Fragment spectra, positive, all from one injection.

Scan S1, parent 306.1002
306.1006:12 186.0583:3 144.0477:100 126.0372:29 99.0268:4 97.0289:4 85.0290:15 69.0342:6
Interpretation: C12H20NO6S+; most likely C12H19NO6S as [M+H]+. No structure assigned. Collision energy 27.5.
Structure candidates for C12H19NO6S [M+H]+, most likely first: Cc1ncsc1CCOC1OC(CO)C(O)C(O)C1O (in silico) 0.21; Cc1csc(CCOC2OC(CO)C(O)C(O)C2O)n1 0.03; none of these 0.76
Fragment ions: 69.0342: C4H5O+; 85.0290: C4H5O2+; 99.0268: C5H7S+; 126.0372: C6H8NS+; 144.0477: C6H10NOS+; 306.1006: C12H20NO6S+ (precursor)

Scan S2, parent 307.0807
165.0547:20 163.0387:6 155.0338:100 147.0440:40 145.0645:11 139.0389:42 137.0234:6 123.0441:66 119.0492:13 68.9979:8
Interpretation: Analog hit: 3`,4,4`,5,7-Pentahydroxyflavan | Oc1cc(O)c2c(c1)OC(c1ccc(O)c(O)c1)CC2O | [M+H]+ | delta +15.9949 | +O. 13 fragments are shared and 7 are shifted. That gives C15H14O7 ([M+H]+). The scaffold is a hypothesis. Collision energy 27.5.
Fragment ions: 68.9979: C3HO2+; 119.0492: C8H7O+; 123.0441: C7H7O2+; 137.0234: C7H5O3+; 139.0389: C7H7O3+; 147.0440: C9H7O2+; 155.0338: C7H7O4+; 163.0387: C9H7O3+; 165.0547: C9H9O3+

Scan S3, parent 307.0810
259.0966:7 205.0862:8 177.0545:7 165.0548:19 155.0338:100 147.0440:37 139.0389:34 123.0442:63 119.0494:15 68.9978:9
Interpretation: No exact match. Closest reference: 3`,4,4`,5,7-Pentahydroxyflavan, Oc1cc(O)c2c(c1)OC(c1ccc(O)c(O)c1)CC2O ([M+H]+ 291.0863), shifted by +15.9949 (+O). (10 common, 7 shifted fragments) Likely C15H14O7, observed as [M+H]+. The scaffold is a hypothesis. Collision energy 27.5.
Fragment ions: 68.9978: C3HO2+; 119.0494: C8H7O+; 123.0442: C7H7O2+; 139.0389: C7H7O3+; 147.0440: C9H7O2+; 155.0338: C7H7O4+; 165.0548: C9H9O3+; 177.0545: C10H9O3+

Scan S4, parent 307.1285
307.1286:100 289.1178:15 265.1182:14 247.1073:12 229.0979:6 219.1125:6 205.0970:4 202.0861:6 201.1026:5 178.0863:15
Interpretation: Composition C15H19N2O5+; not identified further. Collision energy 27.5.
Fragment ions: 178.0863: C10H12NO2+; 201.1026: C12H13N2O+; 202.0861: C12H12NO2+; 205.0970: C11H13N2O2+; 219.1125: C12H15N2O2+; 229.0979: C13H13N2O2+; 247.1073: C13H15N2O3+; 265.1182: C13H17N2O4+; 289.1178: C15H17N2O4+; 307.1286: C15H19N2O5+ (precursor)

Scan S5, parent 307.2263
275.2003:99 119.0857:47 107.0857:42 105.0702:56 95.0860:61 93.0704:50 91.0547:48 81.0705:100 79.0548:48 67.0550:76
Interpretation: Composition C19H31O3+; not identified further. Collision energy 27.5.
Fragment ions: 67.0550: C5H7+; 79.0548: C6H7+; 81.0705: C6H9+; 91.0547: C7H7+; 93.0704: C7H9+; 95.0860: C7H11+; 105.0702: C8H9+; 107.0857: C8H11+; 119.0857: C9H11+; 275.2003: C18H27O2+

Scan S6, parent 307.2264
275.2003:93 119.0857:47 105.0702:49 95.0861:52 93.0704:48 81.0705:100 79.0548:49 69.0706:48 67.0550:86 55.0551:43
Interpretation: Composition C19H31O3+; not identified further. Collision energy 27.5.
Fragment ions: 55.0551: C4H7+; 67.0550: C5H7+; 69.0706: C5H9+; 79.0548: C6H7+; 81.0705: C6H9+; 93.0704: C7H9+; 95.0861: C7H11+; 105.0702: C8H9+; 119.0857: C9H11+; 275.2003: C18H27O2+

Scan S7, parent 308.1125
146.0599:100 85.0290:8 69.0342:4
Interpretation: Composition C15H18NO6+; not identified further. Collision energy 27.5.
Fragment ions: 85.0290: C4H5O2+; 146.0599: C9H8NO+

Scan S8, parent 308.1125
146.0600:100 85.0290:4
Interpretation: Composition C15H18NO6+; not identified further. Collision energy 27.5.
Fragment ions: 85.0290: C4H5O2+; 146.0600: C9H8NO+

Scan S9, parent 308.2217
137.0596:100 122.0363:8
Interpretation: [M+H]+ of Dihydrocapsaicin (C18H29NO3); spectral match. COc1cc(CNC(=O)CCCCCCC(C)C)ccc1O Alternative with the same formula: n-vanillyldecanamide (CCCCCCCCCC(=O)NCc1ccc(O)c(OC)c1). Collision energy 27.5.
Fragment ions: 137.0596: C8H9O2+

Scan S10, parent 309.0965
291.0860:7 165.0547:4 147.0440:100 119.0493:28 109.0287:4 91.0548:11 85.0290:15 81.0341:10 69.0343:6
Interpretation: Composition C15H17O7+; not identified further. Likely class: Cinnamic acids and derivatives. Collision energy 27.5.
Fragment ions: 69.0343: C4H5O+; 81.0341: C5H5O+; 85.0290: C4H5O2+; 91.0548: C7H7+; 119.0493: C8H7O+; 147.0440: C9H7O2+; 291.0860: C15H15O6+

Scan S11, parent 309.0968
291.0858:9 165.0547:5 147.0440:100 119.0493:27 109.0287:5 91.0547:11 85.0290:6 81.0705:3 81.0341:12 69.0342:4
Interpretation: Composition C15H17O7+; not identified further. Collision energy 27.5.
Fragment ions: 69.0342: C4H5O+; 81.0341: C5H5O+; 85.0290: C4H5O2+; 91.0547: C7H7+; 109.0287: C6H5O2+; 119.0493: C8H7O+; 147.0440: C9H7O2+; 165.0547: C9H9O3+; 291.0858: C15H15O6+

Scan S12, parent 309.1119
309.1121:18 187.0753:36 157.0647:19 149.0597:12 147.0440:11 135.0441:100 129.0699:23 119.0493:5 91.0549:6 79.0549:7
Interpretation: Composition C19H17O4+; not identified further. Collision energy 27.5.
Fragment ions: 79.0549: C6H7+; 91.0549: C7H7+; 119.0493: C8H7O+; 129.0699: C10H9+; 135.0441: C8H7O2+; 147.0440: C9H7O2+; 149.0597: C9H9O2+; 157.0647: C11H9O+; 187.0753: C12H11O2+; 309.1121: C19H17O4+ (precursor)

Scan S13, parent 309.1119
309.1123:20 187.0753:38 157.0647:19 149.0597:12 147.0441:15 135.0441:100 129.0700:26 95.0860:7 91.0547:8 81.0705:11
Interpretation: Composition C19H17O4+; not identified further. Collision energy 27.5.
Fragment ions: 81.0705: C6H9+; 91.0547: C7H7+; 95.0860: C7H11+; 129.0700: C10H9+; 135.0441: C8H7O2+; 147.0441: C9H7O2+; 149.0597: C9H9O2+; 157.0647: C11H9O+; 187.0753: C12H11O2+; 309.1123: C19H17O4+ (precursor)

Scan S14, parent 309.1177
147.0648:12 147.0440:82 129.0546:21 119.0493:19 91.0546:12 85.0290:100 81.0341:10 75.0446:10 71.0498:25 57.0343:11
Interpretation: Composition C12H21O9+; not identified further. Collision energy 27.5.
Fragment ions: 57.0343: C3H5O+; 71.0498: C4H7O+; 75.0446: C3H7O2+; 81.0341: C5H5O+; 85.0290: C4H5O2+; 91.0546: C7H7+; 119.0493: C8H7O+; 129.0546: C6H9O3+; 147.0440: C9H7O2+; 147.0648: C6H11O4+

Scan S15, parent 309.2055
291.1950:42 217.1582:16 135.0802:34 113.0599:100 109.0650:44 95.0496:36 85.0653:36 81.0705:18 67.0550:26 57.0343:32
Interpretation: Composition C18H29O4+; not identified further. Collision energy 27.5.
Fragment ions: 57.0343: C3H5O+; 67.0550: C5H7+; 81.0705: C6H9+; 85.0653: C5H9O+; 95.0496: C6H7O+; 109.0650: C7H9O+; 113.0599: C6H9O2+; 135.0802: C9H11O+; 217.1582: C15H21O+; 291.1950: C18H27O3+

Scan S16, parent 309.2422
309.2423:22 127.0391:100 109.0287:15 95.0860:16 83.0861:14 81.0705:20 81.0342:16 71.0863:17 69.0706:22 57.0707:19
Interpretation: Composition C19H33O3+; not identified further. Collision energy 27.5.
Fragment ions: 57.0707: C4H9+; 69.0706: C5H9+; 71.0863: C5H11+; 81.0342: C5H5O+; 81.0705: C6H9+; 83.0861: C6H11+; 95.0860: C7H11+; 109.0287: C6H5O2+; 127.0391: C6H7O3+; 309.2423: C19H33O3+ (precursor)

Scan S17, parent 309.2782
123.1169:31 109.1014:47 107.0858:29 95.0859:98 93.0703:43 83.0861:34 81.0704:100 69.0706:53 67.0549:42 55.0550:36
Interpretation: Composition C20H37O2+; not identified further. Likely class: Fatty Acyls. Collision energy 27.5.
Fragment ions: 55.0550: C4H7+; 67.0549: C5H7+; 69.0706: C5H9+; 81.0704: C6H9+; 83.0861: C6H11+; 93.0703: C7H9+; 95.0859: C7H11+; 107.0858: C8H11+; 109.1014: C8H13+; 123.1169: C9H15+

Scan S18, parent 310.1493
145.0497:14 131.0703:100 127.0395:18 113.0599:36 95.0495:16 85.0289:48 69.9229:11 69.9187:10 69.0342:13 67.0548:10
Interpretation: Composition C12H24NO8+; not identified further. Collision energy 27.5.
Fragment ions: 67.0548: C5H7+; 69.0342: C4H5O+; 85.0289: C4H5O2+; 95.0495: C6H7O+; 113.0599: C6H9O2+; 127.0395: C6H7O3+; 131.0703: C6H11O3+; 145.0497: C6H9O4+

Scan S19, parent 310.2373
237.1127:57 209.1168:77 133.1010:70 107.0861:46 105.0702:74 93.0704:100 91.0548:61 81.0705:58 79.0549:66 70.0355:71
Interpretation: Composition C18H32NO3+; not identified further. Collision energy 27.5.
Fragment ions: 79.0549: C6H7+; 81.0705: C6H9+; 91.0548: C7H7+; 93.0704: C7H9+; 105.0702: C8H9+; 107.0861: C8H11+; 133.1010: C10H13+; 209.1168: C12H17O3+

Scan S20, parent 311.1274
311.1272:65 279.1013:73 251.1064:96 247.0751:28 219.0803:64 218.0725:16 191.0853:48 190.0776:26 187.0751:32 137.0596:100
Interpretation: Composition C19H19O4+; not identified further. Collision energy 27.5.
Fragment ions: 137.0596: C8H9O2+; 187.0751: C12H11O2+; 190.0776: C15H10+•; 191.0853: C15H11+; 218.0725: C16H10O+•; 219.0803: C16H11O+; 247.0751: C17H11O2+; 251.1064: C17H15O2+; 279.1013: C18H15O3+; 311.1272: C19H19O4+ (precursor)

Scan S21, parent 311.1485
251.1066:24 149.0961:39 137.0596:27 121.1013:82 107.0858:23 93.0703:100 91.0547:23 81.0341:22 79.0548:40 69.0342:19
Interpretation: Composition C16H23O6+; not identified further. Collision energy 27.5.
Fragment ions: 69.0342: C4H5O+; 79.0548: C6H7+; 81.0341: C5H5O+; 91.0547: C7H7+; 93.0703: C7H9+; 107.0858: C8H11+; 121.1013: C9H13+; 137.0596: C8H9O2+; 149.0961: C10H13O+

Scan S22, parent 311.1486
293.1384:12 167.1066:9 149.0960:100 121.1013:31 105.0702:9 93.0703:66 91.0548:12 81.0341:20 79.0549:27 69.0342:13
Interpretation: Composition C16H23O6+; not identified further. Collision energy 27.5.
Fragment ions: 69.0342: C4H5O+; 79.0549: C6H7+; 81.0341: C5H5O+; 91.0548: C7H7+; 93.0703: C7H9+; 105.0702: C8H9+; 121.1013: C9H13+; 149.0960: C10H13O+; 167.1066: C10H15O2+; 293.1384: C16H21O5+

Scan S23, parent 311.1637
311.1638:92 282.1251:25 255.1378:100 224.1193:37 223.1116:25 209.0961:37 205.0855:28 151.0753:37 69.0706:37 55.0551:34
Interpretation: Composition C20H23O3+; not identified further. Collision energy 27.5.
Fragment ions: 55.0551: C4H7+; 69.0706: C5H9+; 151.0753: C9H11O2+; 205.0855: C12H13O3+; 209.0961: C15H13O+; 223.1116: C16H15O+; 224.1193: C16H16O+•; 255.1378: C17H19O2+; 282.1251: C18H18O3+•; 311.1638: C20H23O3+ (precursor)

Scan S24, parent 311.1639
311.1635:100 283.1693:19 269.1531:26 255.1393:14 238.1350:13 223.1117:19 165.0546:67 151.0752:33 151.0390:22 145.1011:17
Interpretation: Composition C20H23O3+; not identified further. Collision energy 27.5.
Fragment ions: 145.1011: C11H13+; 151.0390: C8H7O3+; 151.0752: C9H11O2+; 165.0546: C9H9O3+; 223.1117: C16H15O+; 238.1350: C17H18O+•; 269.1531: C18H21O2+; 283.1693: C19H23O2+; 311.1635: C20H23O3+ (precursor)

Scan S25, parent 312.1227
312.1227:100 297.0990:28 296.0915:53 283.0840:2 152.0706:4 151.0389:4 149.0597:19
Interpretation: Composition C18H18NO4+; not identified further. Collision energy 27.5.
Fragment ions: 149.0597: C9H9O2+; 151.0389: C8H7O3+; 152.0706: C8H10NO2+; 296.0915: C17H14NO4+; 297.0990: C17H15NO4+•; 312.1227: C18H18NO4+ (precursor)

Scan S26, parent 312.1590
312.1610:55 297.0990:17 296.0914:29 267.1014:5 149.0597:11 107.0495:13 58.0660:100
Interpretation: C19H22NO3+; most likely C19H22NO3 as [M]+. No structure assigned. Likely class: Isoquinolines and derivatives. Collision energy 27.5.
Structure candidates for C19H22NO3 [M]+, most likely first: C[N+]1(C)CCc2cc3c(cc2C1Cc1ccc(O)cc1)OCO3 (in silico) 0.24; none of these 0.76
Fragment ions: 58.0660: C3H8N+; 107.0495: C7H7O+; 149.0597: C9H9O2+; 267.1014: C17H15O3+; 312.1610: C19H22NO3+ (precursor)

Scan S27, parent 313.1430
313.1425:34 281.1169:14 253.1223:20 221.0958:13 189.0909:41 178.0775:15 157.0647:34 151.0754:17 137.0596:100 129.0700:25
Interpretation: Composition C19H21O4+; not identified further. Collision energy 27.5.
Fragment ions: 129.0700: C10H9+; 137.0596: C8H9O2+; 151.0754: C9H11O2+; 157.0647: C11H9O+; 178.0775: C14H10+•; 189.0909: C12H13O2+; 221.0958: C16H13O+; 253.1223: C17H17O2+; 281.1169: C18H17O3+; 313.1425: C19H21O4+ (precursor)

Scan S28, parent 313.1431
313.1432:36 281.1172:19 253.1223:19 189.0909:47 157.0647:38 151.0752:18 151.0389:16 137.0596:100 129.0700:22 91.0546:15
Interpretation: Composition C19H21O4+; not identified further. Collision energy 27.5.
Fragment ions: 91.0546: C7H7+; 129.0700: C10H9+; 137.0596: C8H9O2+; 151.0389: C8H7O3+; 151.0752: C9H11O2+; 157.0647: C11H9O+; 189.0909: C12H13O2+; 253.1223: C17H17O2+; 281.1172: C18H17O3+; 313.1432: C19H21O4+ (precursor)

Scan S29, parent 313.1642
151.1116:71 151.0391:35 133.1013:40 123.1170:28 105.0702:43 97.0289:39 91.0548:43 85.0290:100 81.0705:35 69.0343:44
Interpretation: Composition C16H25O6+; not identified further. Collision energy 27.5.
Fragment ions: 69.0343: C4H5O+; 81.0705: C6H9+; 85.0290: C4H5O2+; 91.0548: C7H7+; 97.0289: C5H5O2+; 105.0702: C8H9+; 123.1170: C9H15+; 133.1013: C10H13+; 151.0391: C8H7O3+; 151.1116: C10H15O+

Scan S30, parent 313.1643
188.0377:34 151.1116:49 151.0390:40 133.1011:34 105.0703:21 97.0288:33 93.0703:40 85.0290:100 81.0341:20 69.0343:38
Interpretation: Composition C16H25O6+; not identified further. Collision energy 27.5.
Fragment ions: 69.0343: C4H5O+; 81.0341: C5H5O+; 85.0290: C4H5O2+; 93.0703: C7H9+; 97.0288: C5H5O2+; 105.0703: C8H9+; 133.1011: C10H13+; 151.0390: C8H7O3+; 151.1116: C10H15O+

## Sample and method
Organism listed for the study: Cinnamomum camphora
Mass spectrometer: Q Exactive
Project: Reference metabolome of Cinnamomum camphora, several tissues, redundant spectra removed
